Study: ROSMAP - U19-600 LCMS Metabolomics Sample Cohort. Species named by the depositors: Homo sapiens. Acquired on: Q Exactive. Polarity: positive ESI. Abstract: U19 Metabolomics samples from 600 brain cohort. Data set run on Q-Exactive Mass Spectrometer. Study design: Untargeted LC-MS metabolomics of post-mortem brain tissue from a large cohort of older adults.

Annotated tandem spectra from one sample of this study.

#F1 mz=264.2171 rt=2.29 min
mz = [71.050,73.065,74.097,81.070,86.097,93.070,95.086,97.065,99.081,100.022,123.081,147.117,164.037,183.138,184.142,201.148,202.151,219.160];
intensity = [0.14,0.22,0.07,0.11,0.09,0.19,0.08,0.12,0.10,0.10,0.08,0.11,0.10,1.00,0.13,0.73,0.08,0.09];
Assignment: The ion is C13H30NO4+.
Assigned peaks: 219.160 C11H23O4+; 201.148 C11H21O3+; 183.138 C11H19O2+; 147.117 C11H15+; 123.081 C8H11O+; 99.081 C6H11O+; 97.065 C6H9O+; 95.086 C7H11+; 93.070 C7H9+; 81.070 C6H9+; 73.065 C4H9O+; 71.050 C4H7O+

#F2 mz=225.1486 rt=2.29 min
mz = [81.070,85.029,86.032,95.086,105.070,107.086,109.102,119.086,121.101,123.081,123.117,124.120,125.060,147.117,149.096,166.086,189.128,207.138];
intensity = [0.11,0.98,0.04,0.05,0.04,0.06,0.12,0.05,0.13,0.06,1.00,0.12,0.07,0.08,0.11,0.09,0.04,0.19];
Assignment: The ion is C13H21O3+.
Assigned peaks: 207.138 C13H19O2+; 149.096 C10H13O+; 147.117 C11H15+; 125.060 C7H9O2+; 123.117 C9H15+; 123.081 C8H11O+; 121.101 C9H13+; 119.086 C9H11+; 109.102 C8H13+; 107.086 C8H11+; 105.070 C8H9+; 95.086 C7H11+; 85.029 C4H5O2+; 81.070 C6H9+

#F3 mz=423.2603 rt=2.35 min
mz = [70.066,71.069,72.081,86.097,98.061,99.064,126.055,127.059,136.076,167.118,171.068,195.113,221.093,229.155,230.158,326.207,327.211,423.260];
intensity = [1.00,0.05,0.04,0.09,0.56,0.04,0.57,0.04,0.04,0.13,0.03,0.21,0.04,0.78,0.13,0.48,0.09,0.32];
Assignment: C21H35N4O5+; most likely C21H34N4O5 as [M+H]+. No structure assigned. Class: Polypeptides.
Assigned peaks: 423.260 C21H35N4O5+ (precursor); 326.207 C16H28N3O4+; 229.155 C11H21N2O3+; 195.113 C10H15N2O2+; 167.118 C9H15N2O+; 126.055 C6H8NO2+; 98.061 C5H8NO+; 86.097 C5H12N+; 70.066 C4H8N+
Candidates for C21H34N4O5 [M+H]+, with the chance of each: CC(C)CC(NC(=O)C1CCCN1C(=O)C1CCCN1C(=O)C1CCCN1)C(=O)O (in silico) 9%; CCC(C)C(NC(=O)C1CCCN1C(=O)C1CCCN1C(=O)C1CCCN1)C(=O)O (in silico) 9%; none of these 82%

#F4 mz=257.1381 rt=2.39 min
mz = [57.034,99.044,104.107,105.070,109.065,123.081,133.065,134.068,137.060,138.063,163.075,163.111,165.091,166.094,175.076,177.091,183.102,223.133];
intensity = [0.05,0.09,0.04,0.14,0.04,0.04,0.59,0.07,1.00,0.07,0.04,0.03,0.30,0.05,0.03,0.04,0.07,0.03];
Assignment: C13H21O5+; most likely C13H20O5 as [M+H]+. No structure assigned.
Assigned peaks: 183.102 C10H15O3+; 165.091 C10H13O2+; 163.075 C10H11O2+; 137.060 C8H9O2+; 133.065 C9H9O+; 105.070 C8H9+; 99.044 C5H7O2+; 57.034 C3H5O+
Candidates for C13H20O5 [M+H]+, with the chance of each: 2-[4-(3-Hydroxypropyl)-2-methoxyphenoxy]-1,3-propanediol, COc1cc(CCCO)ccc1OC(CO)CO 18%; none of these 82%

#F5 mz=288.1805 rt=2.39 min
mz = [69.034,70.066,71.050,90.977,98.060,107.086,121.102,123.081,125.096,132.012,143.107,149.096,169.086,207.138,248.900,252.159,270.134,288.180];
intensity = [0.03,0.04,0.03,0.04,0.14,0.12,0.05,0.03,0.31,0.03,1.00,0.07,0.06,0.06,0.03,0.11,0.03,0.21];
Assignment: The ion is C14H26NO5+.
Assigned peaks: 288.180 C14H26NO5+ (precursor); 252.159 C14H22NO3+; 207.138 C13H19O2+; 169.086 C9H13O3+; 149.096 C10H13O+; 143.107 C8H15O2+; 125.096 C8H13O+; 121.102 C9H13+; 107.086 C8H11+; 98.060 C5H8NO+

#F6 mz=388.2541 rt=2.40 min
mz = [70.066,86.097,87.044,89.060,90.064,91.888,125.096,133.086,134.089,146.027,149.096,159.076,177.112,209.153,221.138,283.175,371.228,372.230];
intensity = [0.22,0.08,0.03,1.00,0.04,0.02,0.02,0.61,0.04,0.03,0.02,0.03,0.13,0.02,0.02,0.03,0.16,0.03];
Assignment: The ion is C16H38NO9+.
Assigned peaks: 371.228 C16H35O9+; 177.112 C8H17O4+; 133.086 C6H13O3+; 89.060 C4H9O2+

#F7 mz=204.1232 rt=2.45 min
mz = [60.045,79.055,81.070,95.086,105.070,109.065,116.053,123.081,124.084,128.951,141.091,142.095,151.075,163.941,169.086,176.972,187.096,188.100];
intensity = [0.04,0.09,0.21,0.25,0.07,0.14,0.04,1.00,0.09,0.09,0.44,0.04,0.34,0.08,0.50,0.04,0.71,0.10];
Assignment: The ion is C9H18NO4+.
Assigned peaks: 187.096 C9H15O4+; 169.086 C9H13O3+; 151.075 C9H11O2+; 141.091 C8H13O2+; 123.081 C8H11O+; 109.065 C7H9O+; 105.070 C8H9+; 95.086 C7H11+; 81.070 C6H9+; 79.055 C6H7+

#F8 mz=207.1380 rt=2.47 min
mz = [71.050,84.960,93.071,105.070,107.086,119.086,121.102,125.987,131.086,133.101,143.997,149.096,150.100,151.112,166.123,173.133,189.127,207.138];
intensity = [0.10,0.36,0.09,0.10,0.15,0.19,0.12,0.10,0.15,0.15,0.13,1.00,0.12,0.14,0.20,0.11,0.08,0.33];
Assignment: The ion is C13H19O2+.
Assigned peaks: 207.138 C13H19O2+ (precursor); 189.127 C13H17O+; 151.112 C10H15O+; 149.096 C10H13O+; 133.101 C10H13+; 131.086 C10H11+; 121.102 C9H13+; 119.086 C9H11+; 107.086 C8H11+; 105.070 C8H9+; 93.071 C7H9+; 71.050 C4H7O+

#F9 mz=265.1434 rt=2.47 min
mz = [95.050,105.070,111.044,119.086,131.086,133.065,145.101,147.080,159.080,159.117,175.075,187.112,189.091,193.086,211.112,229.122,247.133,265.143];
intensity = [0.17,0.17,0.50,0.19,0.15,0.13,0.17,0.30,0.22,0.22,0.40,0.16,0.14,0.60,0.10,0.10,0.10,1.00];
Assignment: The ion is C15H21O4+.
Assigned peaks: 265.143 C15H21O4+ (precursor); 247.133 C15H19O3+; 229.122 C15H17O2+; 211.112 C15H15O+; 193.086 C11H13O3+; 189.091 C12H13O2+; 187.112 C13H15O+; 175.075 C11H11O2+; 159.117 C12H15+; 159.080 C11H11O+; 147.080 C10H11O+; 145.101 C11H13+; 133.065 C9H9O+; 131.086 C10H11+; 119.086 C9H11+; 111.044 C6H7O2+; 105.070 C8H9+; 95.050 C6H7O+

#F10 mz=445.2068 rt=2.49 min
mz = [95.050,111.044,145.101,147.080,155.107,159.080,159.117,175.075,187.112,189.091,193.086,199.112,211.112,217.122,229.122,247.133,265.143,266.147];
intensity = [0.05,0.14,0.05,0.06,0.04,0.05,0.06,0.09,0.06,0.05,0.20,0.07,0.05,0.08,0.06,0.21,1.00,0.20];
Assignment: [M+H]+ of C21H32O10; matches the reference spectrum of CC(C=CC1(O)C2(C)COC1(C)CC(OC1OC(CO)C(O)C(O)C1O)C2)=CC(=O)O. No standard was run, so an isomer is possible.
Assigned peaks: 265.143 C15H21O4+; 247.133 C15H19O3+; 229.122 C15H17O2+; 217.122 C14H17O2+; 211.112 C15H15O+; 199.112 C14H15O+; 193.086 C11H13O3+; 189.091 C12H13O2+; 187.112 C13H15O+; 175.075 C11H11O2+; 159.117 C12H15+; 159.080 C11H11O+; 147.080 C10H11O+; 145.101 C11H13+; 111.044 C6H7O2+; 95.050 C6H7O+

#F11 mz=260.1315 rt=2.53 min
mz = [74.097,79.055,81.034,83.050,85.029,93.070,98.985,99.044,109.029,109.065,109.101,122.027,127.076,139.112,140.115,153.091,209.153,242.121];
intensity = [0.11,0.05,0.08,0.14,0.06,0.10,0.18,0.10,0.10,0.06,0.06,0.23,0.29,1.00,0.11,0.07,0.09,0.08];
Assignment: C12H22NO3S+; most likely C12H21NO3S as [M+H]+. No structure assigned.
Assigned peaks: 242.121 C12H20NO2S+; 153.091 C9H13O2+; 139.112 C9H15O+; 127.076 C7H11O2+; 122.027 C3H8NO2S+; 109.101 C8H13+; 109.065 C7H9O+; 109.029 C6H5O2+; 99.044 C5H7O2+; 93.070 C7H9+; 85.029 C4H5O2+; 83.050 C5H7O+; 81.034 C5H5O+; 79.055 C6H7+; 74.097 C4H12N+

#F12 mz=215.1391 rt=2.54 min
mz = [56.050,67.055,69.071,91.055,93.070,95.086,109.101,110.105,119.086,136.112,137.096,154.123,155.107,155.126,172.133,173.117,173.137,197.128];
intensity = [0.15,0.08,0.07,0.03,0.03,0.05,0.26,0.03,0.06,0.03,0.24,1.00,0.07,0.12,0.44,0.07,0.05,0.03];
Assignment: C10H19N2O3+; most likely C10H18N2O3 as [M+H]+. No structure assigned.
Assigned peaks: 173.117 C9H17O3+; 172.133 C9H18NO2+; 155.107 C9H15O2+; 154.123 C9H16NO+; 137.096 C9H13O+; 119.086 C9H11+; 109.101 C8H13+; 95.086 C7H11+; 69.071 C5H9+; 67.055 C5H7+; 56.050 C3H6N+
Candidates for C10H18N2O3 [M+H]+, with the chance of each: Dethiobiotin, CC1NC(=O)NC1CCCCCC(=O)O 34%; 2-[1-[(carbamoylamino)methyl]cyclohexyl]acetic acid, NC(=O)NCC1(CC(=O)O)CCCCC1 4%; none of these 62%

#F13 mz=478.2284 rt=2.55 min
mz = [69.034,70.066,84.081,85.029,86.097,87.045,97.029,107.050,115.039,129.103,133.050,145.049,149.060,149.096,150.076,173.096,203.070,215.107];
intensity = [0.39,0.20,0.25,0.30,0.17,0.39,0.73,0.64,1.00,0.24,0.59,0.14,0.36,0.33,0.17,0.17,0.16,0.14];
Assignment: The ion is C21H36NO11+. Class: Fatty Acyls.
Assigned peaks: 215.107 C14H15O2+; 203.070 C12H11O3+; 173.096 C12H13O+; 150.076 C5H12NO4+; 149.096 C10H13O+; 149.060 C9H9O2+; 145.049 C6H9O4+; 133.050 C5H9O4+; 115.039 C5H7O3+; 107.050 C7H7O+; 97.029 C5H5O2+; 87.045 C4H7O2+; 85.029 C4H5O2+; 69.034 C4H5O+

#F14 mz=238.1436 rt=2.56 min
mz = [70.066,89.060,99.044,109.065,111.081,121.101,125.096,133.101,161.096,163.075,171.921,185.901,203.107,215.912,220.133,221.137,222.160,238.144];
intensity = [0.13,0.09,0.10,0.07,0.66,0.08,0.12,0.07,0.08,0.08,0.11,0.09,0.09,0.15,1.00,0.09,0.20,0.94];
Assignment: The ion is C13H20NO3+.
Assigned peaks: 238.144 C13H20NO3+ (precursor); 220.133 C13H18NO2+; 203.107 C13H15O2+; 163.075 C10H11O2+; 161.096 C11H13O+; 133.101 C10H13+; 125.096 C8H13O+; 121.101 C9H13+; 111.081 C7H11O+; 109.065 C7H9O+; 99.044 C5H7O2+; 70.066 C4H8N+

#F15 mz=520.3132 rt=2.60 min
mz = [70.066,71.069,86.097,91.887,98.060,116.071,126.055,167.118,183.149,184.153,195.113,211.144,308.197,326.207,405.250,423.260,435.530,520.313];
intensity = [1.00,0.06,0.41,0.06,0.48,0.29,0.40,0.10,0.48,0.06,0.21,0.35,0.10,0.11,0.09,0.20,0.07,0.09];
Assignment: C26H42N5O6+; most likely C26H41N5O6 as [M+H]+. No structure assigned. Class: Polypeptides.
Assigned peaks: 520.313 C26H42N5O6+ (precursor); 423.260 C21H35N4O5+; 405.250 C21H33N4O4+; 326.207 C16H28N3O4+; 308.197 C16H26N3O3+; 211.144 C11H19N2O2+; 195.113 C10H15N2O2+; 183.149 C10H19N2O+; 167.118 C9H15N2O+; 126.055 C6H8NO2+; 116.071 C5H10NO2+; 98.060 C5H8NO+; 86.097 C5H12N+; 70.066 C4H8N+
Candidates for C26H41N5O6 [M+H]+, with the chance of each: CC(C)CC(NC(=O)C1CCCN1C(=O)C1CCCN1C(=O)C1CCCN1)C(=O)N1CCCC1C(=O)O (in silico) 11%; none of these 89%

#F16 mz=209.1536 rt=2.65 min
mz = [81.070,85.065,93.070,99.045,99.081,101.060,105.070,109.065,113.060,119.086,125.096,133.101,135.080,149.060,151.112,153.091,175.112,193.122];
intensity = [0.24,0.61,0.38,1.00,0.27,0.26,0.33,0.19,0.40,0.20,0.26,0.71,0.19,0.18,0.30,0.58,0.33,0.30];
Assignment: The ion is C13H21O2+.
Assigned peaks: 193.122 C12H17O2+; 175.112 C12H15O+; 153.091 C9H13O2+; 151.112 C10H15O+; 135.080 C9H11O+; 133.101 C10H13+; 125.096 C8H13O+; 119.086 C9H11+; 113.060 C6H9O2+; 109.065 C7H9O+; 105.070 C8H9+; 101.060 C5H9O2+; 99.081 C6H11O+; 99.045 C5H7O2+; 93.070 C7H9+; 85.065 C5H9O+; 81.070 C6H9+

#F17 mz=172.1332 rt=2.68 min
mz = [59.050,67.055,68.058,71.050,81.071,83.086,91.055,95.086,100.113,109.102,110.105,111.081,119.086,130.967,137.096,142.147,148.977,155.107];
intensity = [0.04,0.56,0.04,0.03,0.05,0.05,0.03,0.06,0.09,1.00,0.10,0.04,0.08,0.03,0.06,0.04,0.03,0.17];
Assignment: C9H18NO2+; most likely C9H14O2 as [M+NH4]+. No structure assigned.
Assigned peaks: 155.107 C9H15O2+; 137.096 C9H13O+; 119.086 C9H11+; 111.081 C7H11O+; 109.102 C8H13+; 95.086 C7H11+; 83.086 C6H11+; 81.071 C6H9+; 67.055 C5H7+; 59.050 C3H7O+

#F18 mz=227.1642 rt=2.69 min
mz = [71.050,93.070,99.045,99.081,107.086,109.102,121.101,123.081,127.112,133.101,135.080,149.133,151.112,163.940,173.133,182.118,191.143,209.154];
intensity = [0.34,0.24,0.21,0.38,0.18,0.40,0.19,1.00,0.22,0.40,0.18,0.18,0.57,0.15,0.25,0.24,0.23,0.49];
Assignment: C13H23O3+; most likely C13H22O3 as [M+H]+. No structure assigned.
Assigned peaks: 209.154 C13H21O2+; 191.143 C13H19O+; 173.133 C13H17+; 151.112 C10H15O+; 149.133 C11H17+; 133.101 C10H13+; 127.112 C8H15O+; 123.081 C8H11O+; 121.101 C9H13+; 109.102 C8H13+; 107.086 C8H11+; 99.081 C6H11O+; 99.045 C5H7O2+; 93.070 C7H9+; 71.050 C4H7O+
Candidates for C13H22O3 [M+H]+, with the chance of each: 6,6-dimethyl-2,5,10-undecanetrione, CC(=O)CCCC(C)(C)C(=O)CCC(C)=O 19%; none of these 81%

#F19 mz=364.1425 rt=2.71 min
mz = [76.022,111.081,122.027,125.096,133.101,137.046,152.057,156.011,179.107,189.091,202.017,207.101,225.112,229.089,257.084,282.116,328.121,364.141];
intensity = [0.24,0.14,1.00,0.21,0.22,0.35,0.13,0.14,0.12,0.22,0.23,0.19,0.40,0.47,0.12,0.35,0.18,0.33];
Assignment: C15H26NO7S+; most likely C15H25NO7S as [M+H]+. No structure assigned.
Assigned peaks: 364.141 C15H26NO7S+ (precursor); 328.121 C15H22NO5S+; 282.116 C14H20NO3S+; 257.084 C12H17O4S+; 229.089 C11H17O3S+; 225.112 C12H17O4+; 207.101 C12H15O3+; 202.017 C7H8NO4S+; 189.091 C12H13O2+; 179.107 C11H15O2+; 156.011 C6H6NO2S+; 133.101 C10H13+; 125.096 C8H13O+; 122.027 C3H8NO2S+; 111.081 C7H11O+; 76.022 C2H6NS+

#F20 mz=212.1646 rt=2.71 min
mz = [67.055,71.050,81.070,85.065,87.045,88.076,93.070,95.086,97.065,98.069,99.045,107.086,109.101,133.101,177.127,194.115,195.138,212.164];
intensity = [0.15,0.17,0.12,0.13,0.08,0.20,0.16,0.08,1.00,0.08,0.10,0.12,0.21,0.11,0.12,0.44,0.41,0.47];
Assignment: The ion is C12H22NO2+.
Assigned peaks: 212.164 C12H22NO2+ (precursor); 195.138 C12H19O2+; 177.127 C12H17O+; 133.101 C10H13+; 109.101 C8H13+; 107.086 C8H11+; 99.045 C5H7O2+; 97.065 C6H9O+; 95.086 C7H11+; 93.070 C7H9+; 87.045 C4H7O2+; 85.065 C5H9O+; 81.070 C6H9+; 71.050 C4H7O+; 67.055 C5H7+

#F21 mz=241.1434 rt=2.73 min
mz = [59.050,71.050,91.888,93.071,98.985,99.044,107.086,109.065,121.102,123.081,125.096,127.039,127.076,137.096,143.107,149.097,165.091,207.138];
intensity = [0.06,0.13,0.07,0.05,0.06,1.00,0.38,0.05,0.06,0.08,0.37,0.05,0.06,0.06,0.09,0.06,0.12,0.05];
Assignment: C13H21O4+; most likely C13H20O4 as [M+H]+. No structure assigned.
Assigned peaks: 165.091 C10H13O2+; 149.097 C10H13O+; 143.107 C8H15O2+; 137.096 C9H13O+; 127.076 C7H11O2+; 127.039 C6H7O3+; 125.096 C8H13O+; 123.081 C8H11O+; 121.102 C9H13+; 109.065 C7H9O+; 107.086 C8H11+; 99.044 C5H7O2+; 93.071 C7H9+; 71.050 C4H7O+; 59.050 C3H7O+
Candidates for C13H20O4 [M+H]+, with the chance of each: 6,6-dimethylundecane-2,5,7,10-tetrone, CC(=O)CCC(=O)C(C)(C)C(=O)CCC(C)=O (in silico) 13%; tridecane-2,5,9,12-tetrone, CC(=O)CCC(=O)CCCC(=O)CCC(C)=O 8%; CC12CCC3(OO1)C(C)(C)CCC(=O)C3(C)O2 3%; none of these 76%

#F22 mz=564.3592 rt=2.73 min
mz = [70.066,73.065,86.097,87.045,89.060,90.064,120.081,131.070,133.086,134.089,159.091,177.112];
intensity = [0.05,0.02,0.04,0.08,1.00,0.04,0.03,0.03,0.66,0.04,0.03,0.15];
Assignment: The ion is C24H54NO13+.
Assigned peaks: 177.112 C8H17O4+; 133.086 C6H13O3+; 89.060 C4H9O2+; 87.045 C4H7O2+

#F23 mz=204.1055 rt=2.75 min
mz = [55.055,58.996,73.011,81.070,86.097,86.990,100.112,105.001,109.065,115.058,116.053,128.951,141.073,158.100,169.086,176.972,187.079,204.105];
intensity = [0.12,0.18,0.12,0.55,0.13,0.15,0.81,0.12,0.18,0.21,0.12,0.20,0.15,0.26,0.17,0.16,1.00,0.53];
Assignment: C9H18NO2S+; most likely C9H17NO2S as [M+H]+. No structure assigned.
Assigned peaks: 204.105 C9H18NO2S+ (precursor); 187.079 C9H15O2S+; 158.100 C8H16NS+; 141.073 C8H13S+; 116.053 C5H10NS+; 115.058 C6H11S+; 109.065 C7H9O+; 105.001 C3H5O2S+; 100.112 C6H14N+; 86.990 C3H3OS+; 86.097 C5H12N+; 81.070 C6H9+; 73.011 C3H5S+; 58.996 C2H3S+; 55.055 C4H7+
Candidates for C9H17NO2S [M+H]+, with the chance of each: 2-pentyl-1,3-thiazolidine-4-carboxylic acid, CCCCCC1NC(C(=O)O)CS1 27%; 2-pentan-2-yl-1,3-thiazolidine-4-carboxylic acid, CCCC(C)C1NC(C(=O)O)CS1 12%; CC(C)CCC1NC(C(=O)O)CS1 (in silico) 4%; CCC(C)CC1NC(C(=O)O)CS1 (in silico) 3%; none of these 54%

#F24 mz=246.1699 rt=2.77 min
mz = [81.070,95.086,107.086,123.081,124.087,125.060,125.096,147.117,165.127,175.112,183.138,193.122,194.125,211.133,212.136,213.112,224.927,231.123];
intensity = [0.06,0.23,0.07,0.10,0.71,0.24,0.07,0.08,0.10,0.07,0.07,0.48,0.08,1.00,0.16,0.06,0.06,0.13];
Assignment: C12H24NO4+; most likely C12H20O4 as [M+NH4]+. No structure assigned.
Assigned peaks: 211.133 C12H19O3+; 193.122 C12H17O2+; 183.138 C11H19O2+; 175.112 C12H15O+; 165.127 C11H17O+; 147.117 C11H15+; 125.096 C8H13O+; 125.060 C7H9O2+; 123.081 C8H11O+; 107.086 C8H11+; 95.086 C7H11+; 81.070 C6H9+

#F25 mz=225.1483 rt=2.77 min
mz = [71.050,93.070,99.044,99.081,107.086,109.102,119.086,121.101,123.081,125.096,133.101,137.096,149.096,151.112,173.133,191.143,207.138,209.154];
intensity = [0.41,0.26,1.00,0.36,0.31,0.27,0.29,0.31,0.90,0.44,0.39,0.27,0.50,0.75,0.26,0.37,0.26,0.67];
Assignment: The ion is C13H21O3+.
Assigned peaks: 207.138 C13H19O2+; 151.112 C10H15O+; 149.096 C10H13O+; 137.096 C9H13O+; 133.101 C10H13+; 125.096 C8H13O+; 123.081 C8H11O+; 121.101 C9H13+; 119.086 C9H11+; 109.102 C8H13+; 107.086 C8H11+; 99.081 C6H11O+; 99.044 C5H7O2+; 93.070 C7H9+; 71.050 C4H7O+

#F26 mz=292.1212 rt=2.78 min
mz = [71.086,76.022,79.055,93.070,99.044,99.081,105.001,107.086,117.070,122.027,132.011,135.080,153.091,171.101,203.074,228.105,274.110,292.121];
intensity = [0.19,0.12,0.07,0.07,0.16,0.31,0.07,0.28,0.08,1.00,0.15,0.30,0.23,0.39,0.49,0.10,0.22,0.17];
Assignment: C12H22NO5S+; most likely C12H21NO5S as [M+H]+. No structure assigned.
Assigned peaks: 292.121 C12H22NO5S+ (precursor); 274.110 C12H20NO4S+; 228.105 C11H18NO2S+; 203.074 C9H15O3S+; 171.101 C9H15O3+; 153.091 C9H13O2+; 135.080 C9H11O+; 132.011 C4H6NO2S+; 122.027 C3H8NO2S+; 117.070 C9H9+; 107.086 C8H11+; 105.001 C3H5O2S+; 99.081 C6H11O+; 99.044 C5H7O2+; 93.070 C7H9+; 79.055 C6H7+; 76.022 C2H6NS+; 71.086 C5H11+

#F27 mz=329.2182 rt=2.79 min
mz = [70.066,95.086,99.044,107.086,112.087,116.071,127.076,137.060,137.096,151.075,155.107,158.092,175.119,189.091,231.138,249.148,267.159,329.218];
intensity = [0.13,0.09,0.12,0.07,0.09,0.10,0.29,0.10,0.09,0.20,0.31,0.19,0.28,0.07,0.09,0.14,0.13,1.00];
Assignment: C15H29N4O4+; most likely C15H28N4O4 as [M+H]+. No structure assigned.
Assigned peaks: 329.218 C15H29N4O4+ (precursor); 231.138 C13H17N3O+•; 189.091 C12H13O2+; 175.119 C6H15N4O2+; 158.092 C6H12N3O2+; 155.107 C9H15O2+; 151.075 C9H11O2+; 137.096 C9H13O+; 137.060 C8H9O2+; 127.076 C7H11O2+; 116.071 C5H10NO2+; 112.087 C5H10N3+; 107.086 C8H11+; 99.044 C5H7O2+; 95.086 C7H11+; 70.066 C4H8N+

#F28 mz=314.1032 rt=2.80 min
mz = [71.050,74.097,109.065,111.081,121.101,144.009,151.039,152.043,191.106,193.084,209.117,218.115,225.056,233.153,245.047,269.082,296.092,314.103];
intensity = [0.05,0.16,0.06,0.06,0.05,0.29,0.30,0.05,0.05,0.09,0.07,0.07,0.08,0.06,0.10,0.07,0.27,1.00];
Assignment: C12H21NNaO5S+; most likely C12H21NO5S as [M+Na]+. No structure assigned.
Assigned peaks: 314.103 C12H21NNaO5S+ (precursor); 269.082 C11H18NaO4S+; 225.056 C9H14NaO3S+; 218.115 C11H17NNaO2+; 209.117 C12H17O3+; 193.084 C9H14NaO3+; 151.039 C8H7O3+; 121.101 C9H13+; 111.081 C7H11O+; 109.065 C7H9O+; 74.097 C4H12N+; 71.050 C4H7O+

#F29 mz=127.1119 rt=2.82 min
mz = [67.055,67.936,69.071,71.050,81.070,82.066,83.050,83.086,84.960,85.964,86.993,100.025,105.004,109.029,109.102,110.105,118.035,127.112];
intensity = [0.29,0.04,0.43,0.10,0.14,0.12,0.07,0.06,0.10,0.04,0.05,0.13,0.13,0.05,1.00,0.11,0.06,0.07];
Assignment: The ion is C8H15O+.
Assigned peaks: 127.112 C8H15O+ (precursor); 109.102 C8H13+; 83.086 C6H11+; 83.050 C5H7O+; 81.070 C6H9+; 71.050 C4H7O+; 69.071 C5H9+; 67.055 C5H7+
Candidates for C8H14O [M+H]+, with the chance of each: sulcatone, CC(=O)CCC=C(C)C 32%; 5-Octen-2-one, CCC=CCCC(C)=O 5%; 5-Methyl-5-hepten-2-one, CC=C(C)CCC(C)=O 5%; none of these 58%
